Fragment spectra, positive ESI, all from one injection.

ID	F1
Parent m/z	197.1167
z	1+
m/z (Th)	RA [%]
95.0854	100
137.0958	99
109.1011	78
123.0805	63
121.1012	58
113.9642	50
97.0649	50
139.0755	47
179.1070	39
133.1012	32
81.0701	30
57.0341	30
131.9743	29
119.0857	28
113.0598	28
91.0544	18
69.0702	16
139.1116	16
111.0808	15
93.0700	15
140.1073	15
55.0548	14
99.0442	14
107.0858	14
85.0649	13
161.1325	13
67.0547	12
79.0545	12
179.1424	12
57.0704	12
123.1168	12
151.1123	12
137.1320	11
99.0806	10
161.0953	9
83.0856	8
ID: Ion formula C11H17O3+; adduct and structure open. Estimated probability 1.00. Retention time: 128 s.
Peaks: 179.1070 C11H15O2+ loss of H2O; 161.0953 C11H13O+ loss of 2 H2O; 151.1123 C10H15O+ loss of CH2O2; 139.1116 C9H15O+ loss of C2H2O2; 139.0755 C8H11O2+ loss of C3H6O; 137.0958 C9H13O+ loss of C2H4O2; 133.1012 C10H13+ loss of CH2O2 + H2O; 123.1168 C9H15+ loss of C2H2O3; 123.0805 C8H11O+ loss of C3H6O2; 121.1012 C9H13+ loss of C2H4O3; 119.0857 C9H11+ loss of C2H6O3; 113.0598 C6H9O2+ loss of C5H8O; 111.0808 C7H11O+ loss of C4H6O2; 109.1011 C8H13+ loss of C3H4O3; 107.0858 C8H11+ loss of C3H6O3; 99.0806 C6H11O+ loss of C5H6O2; 99.0442 C5H7O2+ loss of C6H10O; 97.0649 C6H9O+; 95.0854 C7H11+; 93.0700 C7H9+; 91.0544 C7H7+; 85.0649 C5H9O+; 83.0856 C6H11+; 81.0701 C6H9+; 79.0545 C6H7+; 69.0702 C5H9+; 67.0547 C5H7+; 57.0704 C4H9+; 57.0341 C3H5O+; 55.0548 C4H7+

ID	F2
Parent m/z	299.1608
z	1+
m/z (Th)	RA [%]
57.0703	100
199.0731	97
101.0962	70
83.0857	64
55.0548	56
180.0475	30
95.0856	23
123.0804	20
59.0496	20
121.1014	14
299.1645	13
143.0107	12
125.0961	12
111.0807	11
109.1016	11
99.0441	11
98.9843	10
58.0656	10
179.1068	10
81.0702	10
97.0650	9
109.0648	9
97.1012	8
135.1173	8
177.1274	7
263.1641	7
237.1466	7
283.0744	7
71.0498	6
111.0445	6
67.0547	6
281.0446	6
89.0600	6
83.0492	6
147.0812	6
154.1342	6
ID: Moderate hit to Bis(2-butoxyethyl) hydrogen phosphate, CCCCOCCOP(=O)(O)OCCOCCCC; C12H27O6P as [M+H]+. The formula is firmer than the structure. Retention time: 128 s.
Peaks: 299.1645 precursor; 199.0731 C6H16O5P+; 143.0107 C2H8O5P+; 101.0962 C6H13O+; 98.9843 H4O4P+; 83.0857 C6H11+; 59.0496 C3H7O+; 57.0703 C4H9+; 55.0548 C4H7+

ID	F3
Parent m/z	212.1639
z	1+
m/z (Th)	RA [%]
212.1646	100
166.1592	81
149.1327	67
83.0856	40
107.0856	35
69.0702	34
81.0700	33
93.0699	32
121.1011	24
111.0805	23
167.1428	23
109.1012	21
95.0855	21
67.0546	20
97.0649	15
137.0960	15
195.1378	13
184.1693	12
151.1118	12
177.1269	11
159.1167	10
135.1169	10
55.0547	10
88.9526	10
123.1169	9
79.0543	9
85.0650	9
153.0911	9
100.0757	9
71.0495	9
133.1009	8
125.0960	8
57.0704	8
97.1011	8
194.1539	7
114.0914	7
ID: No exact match. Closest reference: Dodecanedioic acid, O=C(O)CCCCCCCCCCC(=O)O ([M+H-H2O]+ 213.1485), shifted by -0.9840 (+HN -O). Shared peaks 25, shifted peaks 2. That gives C12H22NO2+. The formula is firmer than the structure. Retention time: 128 s.
Peaks: 212.1646 precursor; 167.1428 C11H19O+ loss of CH3NO; 166.1592 C11H20N+ loss of CH2O2; 159.1167 C12H15+ loss of 2 H2O + NH3; 149.1327 C11H17+ loss of CH5NO2; 135.1169 C10H15+ loss of C2H7NO2; 133.1009 C10H13+ loss of C2H9NO2; 125.0960 C8H13O+ loss of C4H9NO; 123.1169 C9H15+ loss of C3H7NO2; 121.1011 C9H13+ loss of C3H9NO2; 114.0914 C6H12NO+ loss of C6H10O; 111.0805 C7H11O+; 109.1012 C8H13+; 107.0856 C8H11+; 97.1011 C7H13+; 97.0649 C6H9O+; 95.0855 C7H11+; 93.0699 C7H9+; 85.0650 C5H9O+; 83.0856 C6H11+; 81.0700 C6H9+; 79.0543 C6H7+; 71.0495 C4H7O+; 69.0702 C5H9+; 67.0546 C5H7+; 57.0704 C4H9+; 55.0547 C4H7+

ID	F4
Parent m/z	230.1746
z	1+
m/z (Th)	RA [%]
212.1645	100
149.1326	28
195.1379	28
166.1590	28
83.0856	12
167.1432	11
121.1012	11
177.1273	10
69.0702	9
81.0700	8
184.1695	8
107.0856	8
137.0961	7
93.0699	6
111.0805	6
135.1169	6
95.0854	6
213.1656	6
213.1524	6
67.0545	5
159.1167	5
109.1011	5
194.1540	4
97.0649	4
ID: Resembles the [M+H]+ spectrum of Dodecanedioic acid (O=C(O)CCCCCCCCCCC(=O)O, m/z 231.1591); the precursor differs by +HN -O. 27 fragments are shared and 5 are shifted. Formula C12H23NO3, [M+H]+. The formula is firmer than the structure. Retention time: 129 s.
Peaks: 212.1645 C12H22NO2+ loss of H2O; 195.1379 C12H19O2+ loss of H2O + NH3; 194.1540 C12H20NO+ loss of 2 H2O; 184.1695 C11H22NO+ loss of CH2O2; 177.1273 C12H17O+ loss of 2 H2O + NH3; 167.1432 C11H19O+ loss of CH5NO2; 166.1590 C11H20N+ loss of CH2O2 + H2O; 159.1167 C12H15+ loss of H9NO3; 149.1326 C11H17+ loss of CH7NO3; 135.1169 C10H15+ loss of C2H9NO3; 121.1012 C9H13+; 111.0805 C7H11O+; 109.1011 C8H13+; 107.0856 C8H11+; 97.0649 C6H9O+; 95.0854 C7H11+; 93.0699 C7H9+; 83.0856 C6H11+; 81.0700 C6H9+; 69.0702 C5H9+; 67.0545 C5H7+

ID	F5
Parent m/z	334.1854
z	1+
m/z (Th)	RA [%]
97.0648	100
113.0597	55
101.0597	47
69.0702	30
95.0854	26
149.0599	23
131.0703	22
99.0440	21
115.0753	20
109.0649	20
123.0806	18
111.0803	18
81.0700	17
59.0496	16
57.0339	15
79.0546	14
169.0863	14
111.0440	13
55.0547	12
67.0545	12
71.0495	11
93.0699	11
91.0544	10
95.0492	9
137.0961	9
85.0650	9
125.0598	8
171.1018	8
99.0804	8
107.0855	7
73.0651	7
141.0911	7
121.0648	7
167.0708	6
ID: Ion C15H28NO7+, likely [M+NH4]+ of C15H24O7; structure open. Estimated probability 0.91. Retention time: 132 s.
Chance of each structure for C15H24O7 [M+NH4]+: CC1(C)OCC(C2OC(C)(C)OC2C2OC(C)(C)OC2=O)O1 0.11; something else 0.89
Peaks: 171.1018 C9H15O3+; 169.0863 C9H13O3+; 167.0708 C9H11O3+; 149.0599 C9H9O2+; 141.0911 C8H13O2+; 137.0961 C9H13O+; 131.0703 C6H11O3+; 125.0598 C7H9O2+; 123.0806 C8H11O+; 121.0648 C8H9O+; 115.0753 C6H11O2+; 113.0597 C6H9O2+; 111.0803 C7H11O+; 111.0440 C6H7O2+; 109.0649 C7H9O+; 107.0855 C8H11+; 101.0597 C5H9O2+; 99.0804 C6H11O+; 99.0440 C5H7O2+; 97.0648 C6H9O+; 95.0854 C7H11+; 95.0492 C6H7O+; 93.0699 C7H9+; 91.0544 C7H7+; 85.0650 C5H9O+; 81.0700 C6H9+; 79.0546 C6H7+; 73.0651 C4H9O+; 71.0495 C4H7O+; 69.0702 C5H9+; 67.0545 C5H7+; 59.0496 C3H7O+; 57.0339 C3H5O+; 55.0547 C4H7+

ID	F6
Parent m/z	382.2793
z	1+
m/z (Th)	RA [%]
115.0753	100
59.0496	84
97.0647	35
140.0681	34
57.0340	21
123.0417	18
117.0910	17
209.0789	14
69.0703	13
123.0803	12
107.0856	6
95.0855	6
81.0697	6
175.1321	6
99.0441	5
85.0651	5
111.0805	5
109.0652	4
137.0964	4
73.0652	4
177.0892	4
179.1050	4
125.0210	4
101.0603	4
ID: Ion C18H40NO7+, likely [M+NH4]+ of C18H36O7; structure open. Likely class: Organooxygen compounds. Estimated probability 0.92. Retention time: 132 s.
Peaks: 175.1321 C9H19O3+; 137.0964 C9H13O+; 123.0803 C8H11O+; 117.0910 C6H13O2+; 115.0753 C6H11O2+; 111.0805 C7H11O+; 109.0652 C7H9O+; 107.0856 C8H11+; 101.0603 C5H9O2+; 99.0441 C5H7O2+; 97.0647 C6H9O+; 95.0855 C7H11+; 85.0651 C5H9O+; 81.0697 C6H9+; 73.0652 C4H9O+; 69.0703 C5H9+; 59.0496 C3H7O+; 57.0340 C3H5O+

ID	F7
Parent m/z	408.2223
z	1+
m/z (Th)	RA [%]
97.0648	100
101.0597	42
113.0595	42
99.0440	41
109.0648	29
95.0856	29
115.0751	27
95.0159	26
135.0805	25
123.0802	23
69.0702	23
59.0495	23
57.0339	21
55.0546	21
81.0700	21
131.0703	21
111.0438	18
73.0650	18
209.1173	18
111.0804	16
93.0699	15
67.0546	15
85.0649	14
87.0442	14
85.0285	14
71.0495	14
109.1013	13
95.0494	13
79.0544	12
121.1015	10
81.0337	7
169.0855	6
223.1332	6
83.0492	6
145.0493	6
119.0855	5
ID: Ion C18H34NO9+, likely [M+NH4]+ of C18H30O9; structure open. Estimated probability 0.97. Retention time: 133 s.
Peaks: 223.1332 C13H19O3+; 209.1173 C12H17O3+; 169.0855 C9H13O3+; 145.0493 C6H9O4+; 135.0805 C9H11O+; 131.0703 C6H11O3+; 123.0802 C8H11O+; 121.1015 C9H13+; 119.0855 C9H11+; 115.0751 C6H11O2+; 113.0595 C6H9O2+; 111.0804 C7H11O+; 111.0438 C6H7O2+; 109.1013 C8H13+; 109.0648 C7H9O+; 101.0597 C5H9O2+; 99.0440 C5H7O2+; 97.0648 C6H9O+; 95.0856 C7H11+; 95.0494 C6H7O+; 93.0699 C7H9+; 87.0442 C4H7O2+; 85.0649 C5H9O+; 85.0285 C4H5O2+; 83.0492 C5H7O+; 81.0700 C6H9+; 81.0337 C5H5O+; 79.0544 C6H7+; 73.0650 C4H9O+; 71.0495 C4H7O+; 69.0702 C5H9+; 67.0546 C5H7+; 59.0495 C3H7O+; 57.0339 C3H5O+; 55.0546 C4H7+

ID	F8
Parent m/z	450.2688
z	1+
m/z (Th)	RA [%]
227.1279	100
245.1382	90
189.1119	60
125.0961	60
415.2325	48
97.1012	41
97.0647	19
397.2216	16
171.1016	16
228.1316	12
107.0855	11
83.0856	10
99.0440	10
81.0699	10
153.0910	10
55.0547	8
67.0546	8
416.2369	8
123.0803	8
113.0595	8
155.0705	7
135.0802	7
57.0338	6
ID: Ion formula probably C21H40NO9+. Retention time: 134 s.
Peaks: 415.2325 C21H35O8+ loss of H2O + NH3; 397.2216 C21H33O7+ loss of 2 H2O + NH3; 245.1382 C12H21O5+; 227.1279 C12H19O4+; 189.1119 C9H17O4+; 171.1016 C9H15O3+; 155.0705 C8H11O3+; 153.0910 C9H13O2+; 135.0802 C9H11O+; 125.0961 C8H13O+; 123.0803 C8H11O+; 113.0595 C6H9O2+; 107.0855 C8H11+; 99.0440 C5H7O2+; 97.1012 C7H13+; 97.0647 C6H9O+; 83.0856 C6H11+; 81.0699 C6H9+; 67.0546 C5H7+; 57.0338 C3H5O+; 55.0547 C4H7+
